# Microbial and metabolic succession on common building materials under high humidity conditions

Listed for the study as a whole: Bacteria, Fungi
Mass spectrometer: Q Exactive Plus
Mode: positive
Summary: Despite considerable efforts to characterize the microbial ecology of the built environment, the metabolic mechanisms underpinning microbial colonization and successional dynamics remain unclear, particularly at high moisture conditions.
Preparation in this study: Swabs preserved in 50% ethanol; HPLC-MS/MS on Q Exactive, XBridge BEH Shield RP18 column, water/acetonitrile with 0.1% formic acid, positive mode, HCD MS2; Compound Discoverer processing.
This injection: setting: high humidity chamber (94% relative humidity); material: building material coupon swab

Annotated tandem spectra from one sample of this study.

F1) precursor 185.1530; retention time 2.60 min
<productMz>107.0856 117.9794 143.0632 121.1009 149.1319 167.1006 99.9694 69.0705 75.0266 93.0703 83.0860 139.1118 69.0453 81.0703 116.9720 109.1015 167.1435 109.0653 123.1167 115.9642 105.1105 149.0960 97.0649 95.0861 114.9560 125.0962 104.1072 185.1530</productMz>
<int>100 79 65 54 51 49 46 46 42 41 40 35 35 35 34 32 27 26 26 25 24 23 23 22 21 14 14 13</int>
<assignment>"C8H11+" "" "" "C9H13+" "C11H17+" "" "" "C5H9+" "" "C7H9+" "C6H11+" "C9H15O+" "" "C6H9+" "" "C8H13+" "C11H19O+" "" "C9H15+" "" "" "" "C6H9O+" "C7H11+" "" "C8H13O+" "" "C11H21O2+ (precursor)"</assignment>
ID: Likely formula C11H20O2 ([M+H]+, ion C11H21O2+).

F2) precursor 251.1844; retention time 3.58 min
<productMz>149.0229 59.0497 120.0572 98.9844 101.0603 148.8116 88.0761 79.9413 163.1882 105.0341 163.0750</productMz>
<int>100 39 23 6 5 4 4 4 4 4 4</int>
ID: No confident match or formula.

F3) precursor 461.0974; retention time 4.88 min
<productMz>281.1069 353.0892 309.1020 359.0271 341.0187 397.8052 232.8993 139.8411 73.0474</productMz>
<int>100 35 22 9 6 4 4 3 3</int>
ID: Not annotated.

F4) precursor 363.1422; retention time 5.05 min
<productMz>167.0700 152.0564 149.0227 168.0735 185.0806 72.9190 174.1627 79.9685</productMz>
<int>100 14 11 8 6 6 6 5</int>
<assignment>"C9H11O3+" "" "C8H5O3+" "" "C9H13O4+" "" "" ""</assignment>
ID: Ion formula C19H23O7+; adduct and structure open.

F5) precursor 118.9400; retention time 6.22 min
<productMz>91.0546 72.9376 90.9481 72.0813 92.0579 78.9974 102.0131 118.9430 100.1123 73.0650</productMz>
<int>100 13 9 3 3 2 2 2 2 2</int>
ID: Unknown.

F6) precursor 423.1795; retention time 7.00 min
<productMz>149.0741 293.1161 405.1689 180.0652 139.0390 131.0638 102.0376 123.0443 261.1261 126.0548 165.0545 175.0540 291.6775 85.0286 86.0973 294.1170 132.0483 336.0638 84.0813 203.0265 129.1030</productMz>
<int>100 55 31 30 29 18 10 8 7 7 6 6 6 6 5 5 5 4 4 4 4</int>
<assignment>"C5H13N2OS+" "C11H21N2O5S+" "C17H29N2O7S+" "C9H10NO3+" "C7H7O3+" "C5H11N2S+" "C4H8NS+" "C7H7O2+" "C11H21N2O3S+" "C6H8NO2+" "C9H9O3+" "" "" "C4H5O2+" "C5H12N+" "" "C5H10NOS+" "" "C5H10N+" "C10H7N2OS+" "C6H13N2O+"</assignment>
ID: Likely formula C17H30N2O8S ([M+H]+, ion C17H31N2O8S+).
Ranked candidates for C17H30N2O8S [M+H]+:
  CC(C)(CO)C(O)C(=O)NCCC(=O)NCCSC(=O)CC(O)CCC(=O)O (0.11)
  CC(O)(CC(=O)O)CC(=O)SCCNC(=O)CCNC(=O)C(O)C(C)(C)CO (in silico) (0.05)
  none of these (0.84)

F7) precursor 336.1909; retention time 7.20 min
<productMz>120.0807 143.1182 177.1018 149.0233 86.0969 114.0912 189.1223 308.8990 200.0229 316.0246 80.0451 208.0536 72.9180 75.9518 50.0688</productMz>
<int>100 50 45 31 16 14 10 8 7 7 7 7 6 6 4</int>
<assignment>"C8H10N+" "C7H15N2O+" "C10H13N2O+" "C8H5O3+" "C5H12N+" "C6H12NO+" "C8H17N2O3+" "" "" "" "" "" "" "" ""</assignment>
ID: Likely formula C17H25N3O4 ([M+H]+, ion C17H26N3O4+).
Ranked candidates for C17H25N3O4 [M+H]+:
  Gly-Leu-Phe, CC(C)CC(NC(=O)CN)C(=O)NC(Cc1ccccc1)C(=O)O (0.19)
  Leu-Gly-Phe, CC(C)CC(N)C(=O)NCC(=O)NC(Cc1ccccc1)C(=O)O (0.17)
  Gly-Phe-Leu, CC(C)CC(NC(=O)C(Cc1ccccc1)NC(=O)CN)C(=O)O (0.05)
  Phe-Gly-Leu, CC(C)CC(NC(=O)CNC(=O)C(N)Cc1ccccc1)C(=O)O (0.04)
  Ile-Gly-Phe, CCC(C)C(N)C(=O)NCC(=O)NC(Cc1ccccc1)C(=O)O (0.03)
  none of these (0.52)

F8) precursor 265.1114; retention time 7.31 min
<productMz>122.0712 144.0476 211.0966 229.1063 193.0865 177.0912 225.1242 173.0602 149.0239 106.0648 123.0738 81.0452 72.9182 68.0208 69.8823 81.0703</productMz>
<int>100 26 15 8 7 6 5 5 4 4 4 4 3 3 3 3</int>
<assignment>"C6H8N3+" "C6H10NOS+" "" "" "" "" "" "" "" "C7H8N+" "" "" "" "" "" ""</assignment>
ID: Ion formula C12H17N4OS+; adduct and structure open.
